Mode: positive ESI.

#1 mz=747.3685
233.1285|100 C13H17N2O2+
261.1229|65 C14H17N2O3+
376.1866|35
262.1270|18
469.2452|15
234.1345|13
279.1372|9
377.1903|9
86.0946|8 C5H12N+
372.1914|7
441.2517|7
470.2466|6
116.0703|5 C5H10NO2+
374.2054|5
Assignment: C39H51N6O9+; most likely C39H50N6O9 as [M+H]+. No structure assigned. Likely class: Polypeptides. (p = 0.94). RT 253 s.

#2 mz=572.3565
182.0816|100 C9H12NO3+ (piece *NC(Cc1ccc(O)cc1)C(=O)O)
337.2525|70 C24H33O+
136.0758|38 C8H10NO+ tyrosine immonium
165.0550|36 C9H9O3+ (piece *C(Cc1ccc(O)cc1)C(=O)O)
319.2427|34 C24H31+
518.3278|24 C33H44NO4+ (3 H2O lost)
227.1427|23 C16H19O+
338.2549|21
209.1320|20 C16H17+
264.1231|17 C14H18NO4+ (piece *C(C)CCC(=O)NC(Cc1ccc(O)cc1)C(=O)O)
213.1636|15 C16H21+
519.3291|13 C30H47O7+ (C3H3N lost)
199.1487|12 C15H19+
227.1804|12 C17H23+
Assignment: [M+H]+ of Tyr-CA (C33H49NO7); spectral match. CC(CCC(=O)NC(Cc1ccc(O)cc1)C(=O)O)C1CCC2C3C(O)CC4CC(O)CCC4(C)C3CC(O)C12C. RT 299 s.

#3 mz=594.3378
594.3396|100 C33H49NNaO7+ precursor
413.2685|14
182.0814|13 C9H12NO3+
337.2536|10
576.3311|9 C33H47NNaO6+ (H2O lost)
518.3293|6
414.2702|5
204.0665|4 C11H10NO3+
338.2573|4
519.3336|4
431.2715|3
243.1767|3
199.1495|2
165.0587|2
Assignment: Level 3: C33H49NO7 | [M+Na]+ | Tyr-CA or isomer | CC(CCC(=O)NC(Cc1ccc(O)cc1)C(=O)O)C1CCC2C3C(O)CC4CC(O)CCC4(C)C3CC(O)C12C. RT 301 s.

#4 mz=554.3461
182.0810|100 C9H12NO3+
337.2529|83 C24H33O+
319.2416|33 C24H31+
518.3275|30 C33H44NO4+ (2 H2O lost)
136.0757|28 C8H10NO+
209.1299|21 C16H17+
213.1647|21 C16H21+
227.1434|20 C16H19O+
165.0575|20
338.2562|18
210.1395|16
264.1217|12 C14H18NO4+
199.1534|11
183.0867|11
Assignment: The ion is C33H48NO6+. Likely class: Steroids and steroid derivatives. (p = 1.00). RT 301 s.

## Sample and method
MS platform: maXis
Setting: bioreactor
Time: 1 h
Treatment: Tyrosocholic acid
Dataset: Bile Acid Bioreactor Samples
